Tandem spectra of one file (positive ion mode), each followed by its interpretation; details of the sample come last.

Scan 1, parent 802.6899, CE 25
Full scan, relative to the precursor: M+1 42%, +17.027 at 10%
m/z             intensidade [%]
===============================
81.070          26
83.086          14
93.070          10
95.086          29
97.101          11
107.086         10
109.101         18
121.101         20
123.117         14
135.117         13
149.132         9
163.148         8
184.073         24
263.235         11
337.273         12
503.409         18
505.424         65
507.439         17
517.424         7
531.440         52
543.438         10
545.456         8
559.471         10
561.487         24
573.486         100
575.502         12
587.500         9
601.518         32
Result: [M+NH4]+ of TG 47:4, C50H88O6 (rule-based lipid annotation). RT 15.1 min.
Peaks: m/z 601.518 C39H69O4+; m/z 575.502 C37H67O4+; m/z 573.486 C37H65O4+; m/z 561.487 C36H65O4+; m/z 559.471 C36H63O4+; m/z 545.456 C35H61O4+; m/z 531.440 C34H59O4+; m/z 517.424 C33H57O4+; m/z 505.424 C32H57O4+; m/z 503.409 C32H55O4+; m/z 163.148 C12H19+; m/z 149.132 C11H17+; m/z 135.117 C10H15+; m/z 123.117 C9H15+; m/z 121.101 C9H13+; m/z 109.101 C8H13+; m/z 107.086 C8H11+; m/z 97.101 C7H13+; m/z 95.086 C7H11+; m/z 93.070 C7H9+; m/z 83.086 C6H11+; m/z 81.070 C6H9+

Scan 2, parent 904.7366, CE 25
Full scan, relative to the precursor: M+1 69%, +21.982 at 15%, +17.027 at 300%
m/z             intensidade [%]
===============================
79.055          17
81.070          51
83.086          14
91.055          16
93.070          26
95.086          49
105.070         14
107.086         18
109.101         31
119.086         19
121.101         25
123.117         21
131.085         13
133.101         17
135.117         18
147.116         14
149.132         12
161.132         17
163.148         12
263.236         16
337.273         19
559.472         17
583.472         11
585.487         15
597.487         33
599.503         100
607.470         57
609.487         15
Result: [M+NH4]+ of TG 55:9, C58H94O6 (rule-based lipid annotation). RT 15.1 min.
Peaks: m/z 609.487 C40H65O4+; m/z 599.503 C39H67O4+; m/z 597.487 C39H65O4+; m/z 585.487 C38H65O4+; m/z 583.472 C38H63O4+; m/z 559.472 C36H63O4+; m/z 337.273 C21H37O3+; m/z 263.236 C18H31O+; m/z 163.148 C12H19+; m/z 161.132 C12H17+; m/z 149.132 C11H17+; m/z 147.116 C11H15+; m/z 135.117 C10H15+; m/z 133.101 C10H13+; m/z 131.085 C10H11+; m/z 123.117 C9H15+; m/z 121.101 C9H13+; m/z 119.086 C9H11+; m/z 109.101 C8H13+; m/z 107.086 C8H11+; m/z 105.070 C8H9+; m/z 95.086 C7H11+; m/z 93.070 C7H9+; m/z 91.055 C7H7+; m/z 83.086 C6H11+; m/z 81.070 C6H9+; m/z 79.055 C6H7+

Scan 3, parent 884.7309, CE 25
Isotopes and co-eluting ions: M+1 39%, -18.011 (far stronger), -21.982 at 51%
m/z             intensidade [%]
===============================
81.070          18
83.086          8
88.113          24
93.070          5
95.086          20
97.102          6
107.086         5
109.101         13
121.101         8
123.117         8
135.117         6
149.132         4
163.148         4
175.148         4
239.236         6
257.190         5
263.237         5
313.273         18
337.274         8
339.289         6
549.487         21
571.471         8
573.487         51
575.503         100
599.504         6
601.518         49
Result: The ion is C53H99NNaO7+. Another ion of the same compound would help confirm this. Confidence 0.96. RT 15.1 min.
Peaks: m/z 337.274 C21H37O3+; m/z 313.273 C19H37O3+; m/z 263.237 C18H31O+; m/z 257.190 C18H25O+; m/z 175.148 C13H19+; m/z 163.148 C12H19+; m/z 149.132 C11H17+; m/z 135.117 C10H15+; m/z 123.117 C9H15+; m/z 121.101 C9H13+; m/z 109.101 C8H13+; m/z 107.086 C8H11+; m/z 97.102 C7H13+; m/z 95.086 C7H11+; m/z 93.070 C7H9+; m/z 88.113 C5H14N+; m/z 83.086 C6H11+; m/z 81.070 C6H9+

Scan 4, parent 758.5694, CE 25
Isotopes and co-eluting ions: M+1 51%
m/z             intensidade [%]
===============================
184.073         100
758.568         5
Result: Lipid PC 34:2 (C42H80NO8P, [M+H]+); chains and positions are not fixed. Confidence 0.99. RT 15.1 min.
Peaks: m/z 758.568 C42H81NO8P+ precursor; m/z 184.073 C5H15NO4P+

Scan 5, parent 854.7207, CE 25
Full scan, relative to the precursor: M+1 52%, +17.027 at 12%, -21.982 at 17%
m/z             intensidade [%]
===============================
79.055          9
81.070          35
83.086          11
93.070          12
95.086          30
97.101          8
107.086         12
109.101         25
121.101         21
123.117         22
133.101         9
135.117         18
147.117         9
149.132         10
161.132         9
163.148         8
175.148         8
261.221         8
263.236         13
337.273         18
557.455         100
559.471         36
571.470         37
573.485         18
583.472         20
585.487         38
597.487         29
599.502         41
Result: Lipid: TG 51:6 (C54H92O6, [M+NH4]+). RT 15.1 min.
Peaks: m/z 599.502 C39H67O4+; m/z 597.487 C39H65O4+; m/z 585.487 C38H65O4+; m/z 583.472 C38H63O4+; m/z 571.470 C37H63O4+; m/z 559.471 C36H63O4+; m/z 557.455 C36H61O4+; m/z 337.273 C21H37O3+; m/z 261.221 C18H29O+; m/z 175.148 C13H19+; m/z 163.148 C12H19+; m/z 161.132 C12H17+; m/z 149.132 C11H17+; m/z 147.117 C11H15+; m/z 135.117 C10H15+; m/z 133.101 C10H13+; m/z 123.117 C9H15+; m/z 121.101 C9H13+; m/z 109.101 C8H13+; m/z 107.086 C8H11+; m/z 97.101 C7H13+; m/z 95.086 C7H11+; m/z 93.070 C7H9+; m/z 83.086 C6H11+; m/z 81.070 C6H9+; m/z 79.055 C6H7+

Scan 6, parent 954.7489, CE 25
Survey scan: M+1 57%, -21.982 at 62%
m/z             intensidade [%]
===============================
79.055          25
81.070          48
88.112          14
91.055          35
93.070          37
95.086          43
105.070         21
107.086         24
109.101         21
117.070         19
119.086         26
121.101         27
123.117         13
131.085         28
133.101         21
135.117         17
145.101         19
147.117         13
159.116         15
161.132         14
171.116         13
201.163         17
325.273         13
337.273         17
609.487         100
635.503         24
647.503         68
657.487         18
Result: The ion is C62H100NO6+. Likely class: Glycerolipids. Confidence 0.92. RT 15.2 min.
Peaks: m/z 657.487 C44H65O4+; m/z 647.503 C43H67O4+; m/z 635.503 C42H67O4+; m/z 609.487 C40H65O4+; m/z 337.273 C21H37O3+; m/z 325.273 C20H37O3+; m/z 201.163 C15H21+; m/z 171.116 C13H15+; m/z 161.132 C12H17+; m/z 159.116 C12H15+; m/z 147.117 C11H15+; m/z 145.101 C11H13+; m/z 135.117 C10H15+; m/z 133.101 C10H13+; m/z 131.085 C10H11+; m/z 123.117 C9H15+; m/z 121.101 C9H13+; m/z 119.086 C9H11+; m/z 117.070 C9H9+; m/z 109.101 C8H13+; m/z 107.086 C8H11+; m/z 105.070 C8H9+; m/z 95.086 C7H11+; m/z 93.070 C7H9+; m/z 91.055 C7H7+; m/z 81.070 C6H9+; m/z 79.055 C6H7+

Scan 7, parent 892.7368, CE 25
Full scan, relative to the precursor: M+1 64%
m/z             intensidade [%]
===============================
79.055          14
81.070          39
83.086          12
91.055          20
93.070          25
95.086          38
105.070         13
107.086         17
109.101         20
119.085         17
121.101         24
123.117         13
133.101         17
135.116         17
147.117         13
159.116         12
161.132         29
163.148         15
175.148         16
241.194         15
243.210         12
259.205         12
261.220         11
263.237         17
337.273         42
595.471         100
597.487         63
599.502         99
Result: [M+NH4]+ of TG 54:8, C57H94O6 (rule-based lipid annotation). RT 15.2 min.
Peaks: m/z 599.502 C39H67O4+; m/z 597.487 C39H65O4+; m/z 595.471 C39H63O4+; m/z 337.273 C21H37O3+; m/z 263.237 C18H31O+; m/z 241.194 C18H25+; m/z 175.148 C13H19+; m/z 163.148 C12H19+; m/z 161.132 C12H17+; m/z 159.116 C12H15+; m/z 147.117 C11H15+; m/z 135.116 C10H15+; m/z 133.101 C10H13+; m/z 123.117 C9H15+; m/z 121.101 C9H13+; m/z 119.085 C9H11+; m/z 109.101 C8H13+; m/z 107.086 C8H11+; m/z 105.070 C8H9+; m/z 95.086 C7H11+; m/z 93.070 C7H9+; m/z 91.055 C7H7+; m/z 83.086 C6H11+; m/z 81.070 C6H9+; m/z 79.055 C6H7+

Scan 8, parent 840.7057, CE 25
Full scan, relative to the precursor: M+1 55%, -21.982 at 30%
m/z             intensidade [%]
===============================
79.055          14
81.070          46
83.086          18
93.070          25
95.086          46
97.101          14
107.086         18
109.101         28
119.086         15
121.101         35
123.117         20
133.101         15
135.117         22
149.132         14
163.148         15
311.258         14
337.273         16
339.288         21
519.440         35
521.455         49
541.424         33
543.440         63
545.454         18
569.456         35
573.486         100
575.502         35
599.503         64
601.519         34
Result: Level 3: TG 50:6 | C53H90O6 | [M+NH4]+. Only the total of carbons and double bonds is known. RT 15.2 min.
Peaks: m/z 601.519 C39H69O4+; m/z 599.503 C39H67O4+; m/z 573.486 C37H65O4+; m/z 569.456 C37H61O4+; m/z 543.440 C35H59O4+; m/z 541.424 C35H57O4+; m/z 521.455 C33H61O4+; m/z 519.440 C33H59O4+; m/z 311.258 C19H35O3+; m/z 163.148 C12H19+; m/z 149.132 C11H17+; m/z 135.117 C10H15+; m/z 133.101 C10H13+; m/z 123.117 C9H15+; m/z 121.101 C9H13+; m/z 119.086 C9H11+; m/z 109.101 C8H13+; m/z 107.086 C8H11+; m/z 97.101 C7H13+; m/z 95.086 C7H11+; m/z 93.070 C7H9+; m/z 83.086 C6H11+; m/z 81.070 C6H9+; m/z 79.055 C6H7+

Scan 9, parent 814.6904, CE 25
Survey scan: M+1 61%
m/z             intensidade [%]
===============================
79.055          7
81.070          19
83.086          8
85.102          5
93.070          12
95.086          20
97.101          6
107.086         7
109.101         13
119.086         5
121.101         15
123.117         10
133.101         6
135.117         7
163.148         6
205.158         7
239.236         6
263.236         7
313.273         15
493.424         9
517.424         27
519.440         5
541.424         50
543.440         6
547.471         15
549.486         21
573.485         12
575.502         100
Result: [M+NH4]+ of TG 48:5, C51H88O6 (rule-based lipid annotation). RT 15.2 min.
Peaks: m/z 575.502 C37H67O4+; m/z 549.486 C35H65O4+; m/z 547.471 C35H63O4+; m/z 543.440 C35H59O4+; m/z 541.424 C35H57O4+; m/z 519.440 C33H59O4+; m/z 517.424 C33H57O4+; m/z 493.424 C31H57O4+; m/z 313.273 C19H37O3+; m/z 263.236 C18H31O+; m/z 239.236 C16H31O+; m/z 205.158 C14H21O+; m/z 163.148 C12H19+; m/z 135.117 C10H15+; m/z 133.101 C10H13+; m/z 123.117 C9H15+; m/z 121.101 C9H13+; m/z 119.086 C9H11+; m/z 109.101 C8H13+; m/z 107.086 C8H11+; m/z 97.101 C7H13+; m/z 95.086 C7H11+; m/z 93.070 C7H9+; m/z 85.102 C6H13+; m/z 83.086 C6H11+; m/z 81.070 C6H9+; m/z 79.055 C6H7+

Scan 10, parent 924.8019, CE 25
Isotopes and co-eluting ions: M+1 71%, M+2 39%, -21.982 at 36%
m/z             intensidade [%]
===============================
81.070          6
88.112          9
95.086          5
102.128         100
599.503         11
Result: The ion is C59H106NO6+. Likely class: Glycerolipids. Confidence 0.97. RT 15.2 min.
Peaks: m/z 599.503 C39H67O4+; m/z 95.086 C7H11+; m/z 81.070 C6H9+

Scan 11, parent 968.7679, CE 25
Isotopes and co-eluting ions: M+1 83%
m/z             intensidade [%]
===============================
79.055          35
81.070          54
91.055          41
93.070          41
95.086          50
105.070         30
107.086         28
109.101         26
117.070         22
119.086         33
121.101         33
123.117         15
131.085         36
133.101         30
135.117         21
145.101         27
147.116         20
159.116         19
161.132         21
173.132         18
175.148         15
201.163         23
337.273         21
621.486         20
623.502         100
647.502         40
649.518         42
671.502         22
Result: Level 3: TG 60:12 | C63H98O6 | [M+NH4]+. RT 15.2 min.
Peaks: m/z 671.502 C45H67O4+; m/z 649.518 C43H69O4+; m/z 647.502 C43H67O4+; m/z 623.502 C41H67O4+; m/z 337.273 C21H37O3+; m/z 201.163 C15H21+; m/z 175.148 C13H19+; m/z 173.132 C13H17+; m/z 161.132 C12H17+; m/z 159.116 C12H15+; m/z 147.116 C11H15+; m/z 145.101 C11H13+; m/z 135.117 C10H15+; m/z 133.101 C10H13+; m/z 131.085 C10H11+; m/z 123.117 C9H15+; m/z 121.101 C9H13+; m/z 119.086 C9H11+; m/z 117.070 C9H9+; m/z 109.101 C8H13+; m/z 107.086 C8H11+; m/z 105.070 C8H9+; m/z 95.086 C7H11+; m/z 93.070 C7H9+; m/z 91.055 C7H7+; m/z 81.070 C6H9+; m/z 79.055 C6H7+

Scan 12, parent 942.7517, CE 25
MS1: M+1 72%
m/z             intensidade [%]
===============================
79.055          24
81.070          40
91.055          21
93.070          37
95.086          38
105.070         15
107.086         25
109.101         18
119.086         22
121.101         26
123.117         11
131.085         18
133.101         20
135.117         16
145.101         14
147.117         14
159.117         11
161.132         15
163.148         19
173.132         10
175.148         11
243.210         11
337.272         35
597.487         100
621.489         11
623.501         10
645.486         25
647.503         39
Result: Level 3: TG 58:11 | C61H96O6 | [M+NH4]+. Only the total of carbons and double bonds is known. RT 15.2 min.
Peaks: m/z 647.503 C43H67O4+; m/z 621.489 C41H65O4+; m/z 597.487 C39H65O4+; m/z 243.210 C18H27+; m/z 175.148 C13H19+; m/z 173.132 C13H17+; m/z 163.148 C12H19+; m/z 161.132 C12H17+; m/z 159.117 C12H15+; m/z 147.117 C11H15+; m/z 145.101 C11H13+; m/z 135.117 C10H15+; m/z 133.101 C10H13+; m/z 131.085 C10H11+; m/z 123.117 C9H15+; m/z 121.101 C9H13+; m/z 119.086 C9H11+; m/z 109.101 C8H13+; m/z 107.086 C8H11+; m/z 105.070 C8H9+; m/z 95.086 C7H11+; m/z 93.070 C7H9+; m/z 91.055 C7H7+; m/z 81.070 C6H9+; m/z 79.055 C6H7+

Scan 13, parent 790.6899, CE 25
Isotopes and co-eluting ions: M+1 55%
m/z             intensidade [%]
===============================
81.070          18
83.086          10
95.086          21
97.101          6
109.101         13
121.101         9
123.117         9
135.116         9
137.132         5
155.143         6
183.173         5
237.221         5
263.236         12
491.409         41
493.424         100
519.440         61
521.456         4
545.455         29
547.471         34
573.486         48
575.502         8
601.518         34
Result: [M+NH4]+ of TG 46:3, C49H88O6 (rule-based lipid annotation). RT 15.2 min.
Peaks: m/z 601.518 C39H69O4+; m/z 575.502 C37H67O4+; m/z 573.486 C37H65O4+; m/z 545.455 C35H61O4+; m/z 521.456 C33H61O4+; m/z 519.440 C33H59O4+; m/z 493.424 C31H57O4+; m/z 491.409 C31H55O4+; m/z 263.236 C18H31O+; m/z 237.221 C16H29O+; m/z 155.143 C10H19O+; m/z 137.132 C10H17+; m/z 135.116 C10H15+; m/z 123.117 C9H15+; m/z 121.101 C9H13+; m/z 109.101 C8H13+; m/z 97.101 C7H13+; m/z 95.086 C7H11+; m/z 83.086 C6H11+; m/z 81.070 C6H9+

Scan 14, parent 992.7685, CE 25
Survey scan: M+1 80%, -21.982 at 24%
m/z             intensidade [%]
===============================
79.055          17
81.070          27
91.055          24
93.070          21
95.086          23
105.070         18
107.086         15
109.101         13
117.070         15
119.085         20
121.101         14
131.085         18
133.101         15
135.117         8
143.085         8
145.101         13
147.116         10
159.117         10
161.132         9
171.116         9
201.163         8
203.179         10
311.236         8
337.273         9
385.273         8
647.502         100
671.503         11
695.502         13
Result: triacylglycerol; TG 62:14; C65H98O6; [M+NH4]+. RT 15.2 min.
Peaks: m/z 695.502 C47H67O4+; m/z 671.503 C45H67O4+; m/z 647.502 C43H67O4+; m/z 385.273 C25H37O3+; m/z 337.273 C21H37O3+; m/z 311.236 C22H31O+; m/z 203.179 C15H23+; m/z 201.163 C15H21+; m/z 171.116 C13H15+; m/z 161.132 C12H17+; m/z 159.117 C12H15+; m/z 147.116 C11H15+; m/z 145.101 C11H13+; m/z 143.085 C11H11+; m/z 135.117 C10H15+; m/z 133.101 C10H13+; m/z 131.085 C10H11+; m/z 121.101 C9H13+; m/z 119.085 C9H11+; m/z 117.070 C9H9+; m/z 109.101 C8H13+; m/z 107.086 C8H11+; m/z 105.070 C8H9+; m/z 95.086 C7H11+; m/z 93.070 C7H9+; m/z 91.055 C7H7+; m/z 81.070 C6H9+; m/z 79.055 C6H7+

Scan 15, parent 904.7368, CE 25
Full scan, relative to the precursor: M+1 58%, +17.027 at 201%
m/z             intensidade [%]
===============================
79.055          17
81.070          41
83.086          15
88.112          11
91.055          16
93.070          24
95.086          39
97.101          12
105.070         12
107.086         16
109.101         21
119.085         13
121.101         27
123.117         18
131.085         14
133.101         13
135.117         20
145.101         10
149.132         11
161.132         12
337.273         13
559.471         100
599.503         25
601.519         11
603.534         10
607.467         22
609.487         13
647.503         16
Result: The ion is C58H98NO6+. Likely class: Glycerolipids. Confidence 0.98. RT 15.2 min.
Peaks: m/z 647.503 C43H67O4+; m/z 609.487 C40H65O4+; m/z 603.534 C39H71O4+; m/z 601.519 C39H69O4+; m/z 599.503 C39H67O4+; m/z 559.471 C36H63O4+; m/z 337.273 C21H37O3+; m/z 161.132 C12H17+; m/z 149.132 C11H17+; m/z 145.101 C11H13+; m/z 135.117 C10H15+; m/z 133.101 C10H13+; m/z 131.085 C10H11+; m/z 123.117 C9H15+; m/z 121.101 C9H13+; m/z 119.085 C9H11+; m/z 109.101 C8H13+; m/z 107.086 C8H11+; m/z 105.070 C8H9+; m/z 97.101 C7H13+; m/z 95.086 C7H11+; m/z 93.070 C7H9+; m/z 91.055 C7H7+; m/z 83.086 C6H11+; m/z 81.070 C6H9+; m/z 79.055 C6H7+

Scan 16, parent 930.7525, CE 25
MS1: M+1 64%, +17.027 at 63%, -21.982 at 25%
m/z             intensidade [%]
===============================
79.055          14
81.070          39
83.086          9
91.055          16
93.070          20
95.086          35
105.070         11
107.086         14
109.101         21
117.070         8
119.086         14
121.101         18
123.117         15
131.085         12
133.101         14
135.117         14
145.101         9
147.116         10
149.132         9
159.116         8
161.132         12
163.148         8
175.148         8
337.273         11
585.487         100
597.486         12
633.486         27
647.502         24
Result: Lipid: TG 57:10 (C60H96O6, [M+NH4]+). RT 15.2 min.
Peaks: m/z 647.502 C43H67O4+; m/z 633.486 C42H65O4+; m/z 585.487 C38H65O4+; m/z 337.273 C21H37O3+; m/z 175.148 C13H19+; m/z 163.148 C12H19+; m/z 161.132 C12H17+; m/z 159.116 C12H15+; m/z 149.132 C11H17+; m/z 147.116 C11H15+; m/z 145.101 C11H13+; m/z 135.117 C10H15+; m/z 133.101 C10H13+; m/z 131.085 C10H11+; m/z 123.117 C9H15+; m/z 121.101 C9H13+; m/z 119.086 C9H11+; m/z 117.070 C9H9+; m/z 109.101 C8H13+; m/z 107.086 C8H11+; m/z 105.070 C8H9+; m/z 95.086 C7H11+; m/z 93.070 C7H9+; m/z 91.055 C7H7+; m/z 83.086 C6H11+; m/z 81.070 C6H9+; m/z 79.055 C6H7+

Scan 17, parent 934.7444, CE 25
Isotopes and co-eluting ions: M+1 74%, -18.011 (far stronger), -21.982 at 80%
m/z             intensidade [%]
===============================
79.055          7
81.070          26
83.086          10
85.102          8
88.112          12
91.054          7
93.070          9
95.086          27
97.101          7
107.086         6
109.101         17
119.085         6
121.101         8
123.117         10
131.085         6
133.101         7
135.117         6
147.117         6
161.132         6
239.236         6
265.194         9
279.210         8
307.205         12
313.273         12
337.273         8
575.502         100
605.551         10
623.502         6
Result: Precursor ion composition C59H100NO7+; no structure assigned. RT 15.2 min.
Peaks: m/z 605.551 C39H73O4+; m/z 575.502 C37H67O4+; m/z 313.273 C19H37O3+; m/z 161.132 C12H17+; m/z 147.117 C11H15+; m/z 135.117 C10H15+; m/z 133.101 C10H13+; m/z 131.085 C10H11+; m/z 123.117 C9H15+; m/z 121.101 C9H13+; m/z 119.085 C9H11+; m/z 109.101 C8H13+; m/z 107.086 C8H11+; m/z 97.101 C7H13+; m/z 95.086 C7H11+; m/z 93.070 C7H9+; m/z 91.054 C7H7+; m/z 88.112 C5H14N+; m/z 85.102 C6H13+; m/z 83.086 C6H11+; m/z 81.070 C6H9+; m/z 79.055 C6H7+

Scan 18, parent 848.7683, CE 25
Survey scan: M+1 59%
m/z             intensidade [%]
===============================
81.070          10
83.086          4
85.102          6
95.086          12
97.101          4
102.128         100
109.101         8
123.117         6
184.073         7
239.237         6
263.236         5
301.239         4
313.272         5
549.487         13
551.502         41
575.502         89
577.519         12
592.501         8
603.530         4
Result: The ion is C53H102NO6+. Likely class: Glycerolipids. Confidence 0.99. RT 15.2 min.
Peaks: m/z 577.519 C37H69O4+; m/z 575.502 C37H67O4+; m/z 549.487 C35H65O4+; m/z 301.239 C17H33O4+; m/z 239.237 C16H31O+; m/z 123.117 C9H15+; m/z 109.101 C8H13+; m/z 97.101 C7H13+; m/z 95.086 C7H11+; m/z 85.102 C6H13+; m/z 83.086 C6H11+; m/z 81.070 C6H9+

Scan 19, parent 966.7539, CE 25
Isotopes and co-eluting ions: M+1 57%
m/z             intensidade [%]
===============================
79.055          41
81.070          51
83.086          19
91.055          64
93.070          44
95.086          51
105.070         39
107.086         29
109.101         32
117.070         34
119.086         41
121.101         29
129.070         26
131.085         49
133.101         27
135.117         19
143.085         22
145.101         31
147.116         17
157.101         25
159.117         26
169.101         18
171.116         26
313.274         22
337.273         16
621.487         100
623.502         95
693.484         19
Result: C63H100NO6+; most likely C63H96O6 as [M+NH4]+. No structure assigned. Likely class: Glycerolipids. Confidence 0.95. RT 15.3 min.
Peaks: m/z 623.502 C41H67O4+; m/z 621.487 C41H65O4+; m/z 337.273 C21H37O3+; m/z 313.274 C19H37O3+; m/z 171.116 C13H15+; m/z 169.101 C13H13+; m/z 159.117 C12H15+; m/z 157.101 C12H13+; m/z 147.116 C11H15+; m/z 145.101 C11H13+; m/z 143.085 C11H11+; m/z 135.117 C10H15+; m/z 133.101 C10H13+; m/z 131.085 C10H11+; m/z 129.070 C10H9+; m/z 121.101 C9H13+; m/z 119.086 C9H11+; m/z 117.070 C9H9+; m/z 109.101 C8H13+; m/z 107.086 C8H11+; m/z 105.070 C8H9+; m/z 95.086 C7H11+; m/z 93.070 C7H9+; m/z 91.055 C7H7+; m/z 83.086 C6H11+; m/z 81.070 C6H9+; m/z 79.055 C6H7+

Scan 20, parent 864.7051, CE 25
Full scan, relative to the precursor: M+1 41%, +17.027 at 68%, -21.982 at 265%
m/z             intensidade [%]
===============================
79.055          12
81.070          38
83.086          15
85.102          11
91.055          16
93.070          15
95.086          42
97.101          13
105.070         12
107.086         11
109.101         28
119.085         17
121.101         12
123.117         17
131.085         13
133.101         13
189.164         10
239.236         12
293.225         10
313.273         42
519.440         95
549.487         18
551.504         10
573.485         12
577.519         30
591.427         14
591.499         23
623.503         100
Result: C55H94NO6+; most likely C55H90O6 as [M+NH4]+. No structure assigned. Likely class: Glycerolipids. Confidence 0.98. RT 15.3 min.
Peaks: m/z 623.503 C41H67O4+; m/z 591.499 C37H67O5+; m/z 591.427 C38H57NO4+•; m/z 577.519 C37H69O4+; m/z 551.504 C35H67O4+; m/z 549.487 C35H65O4+; m/z 519.440 C33H59O4+; m/z 313.273 C19H37O3+; m/z 239.236 C16H31O+; m/z 189.164 C14H21+; m/z 133.101 C10H13+; m/z 131.085 C10H11+; m/z 123.117 C9H15+; m/z 121.101 C9H13+; m/z 119.085 C9H11+; m/z 109.101 C8H13+; m/z 107.086 C8H11+; m/z 105.070 C8H9+; m/z 97.101 C7H13+; m/z 95.086 C7H11+; m/z 93.070 C7H9+; m/z 91.055 C7H7+; m/z 85.102 C6H13+; m/z 83.086 C6H11+; m/z 81.070 C6H9+; m/z 79.055 C6H7+

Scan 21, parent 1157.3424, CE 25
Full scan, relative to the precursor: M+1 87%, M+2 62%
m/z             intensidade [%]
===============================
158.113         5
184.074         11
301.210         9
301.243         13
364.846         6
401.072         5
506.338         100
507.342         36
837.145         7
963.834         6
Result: Unassigned. RT 15.3 min.

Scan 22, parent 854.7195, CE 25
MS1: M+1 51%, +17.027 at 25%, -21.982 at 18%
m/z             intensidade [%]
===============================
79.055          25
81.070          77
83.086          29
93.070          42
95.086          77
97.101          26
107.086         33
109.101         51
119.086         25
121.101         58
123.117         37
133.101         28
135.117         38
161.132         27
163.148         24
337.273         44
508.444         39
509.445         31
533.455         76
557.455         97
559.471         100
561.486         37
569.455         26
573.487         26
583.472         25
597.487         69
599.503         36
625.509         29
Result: The ion is C54H96NO6+. Likely class: Glycerolipids. Confidence 0.98. RT 15.3 min.
Peaks: m/z 625.509 C40H67NO4+•; m/z 599.503 C39H67O4+; m/z 597.487 C39H65O4+; m/z 583.472 C38H63O4+; m/z 573.487 C37H65O4+; m/z 569.455 C37H61O4+; m/z 559.471 C36H63O4+; m/z 557.455 C36H61O4+; m/z 533.455 C34H61O4+; m/z 337.273 C21H37O3+; m/z 163.148 C12H19+; m/z 161.132 C12H17+; m/z 135.117 C10H15+; m/z 133.101 C10H13+; m/z 123.117 C9H15+; m/z 121.101 C9H13+; m/z 119.086 C9H11+; m/z 109.101 C8H13+; m/z 107.086 C8H11+; m/z 97.101 C7H13+; m/z 95.086 C7H11+; m/z 93.070 C7H9+; m/z 83.086 C6H11+; m/z 81.070 C6H9+; m/z 79.055 C6H7+

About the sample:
Mass spectrometer: Thermo Q Exactive Plus Orbitrap
Sample: run type: pooled QC; method: positive mode, reversed phase C18; material: Liver; chromatography: Reversed phase; ACQUITY UPLC CSH C18 (100 x 2.1mm,1.7um)
Data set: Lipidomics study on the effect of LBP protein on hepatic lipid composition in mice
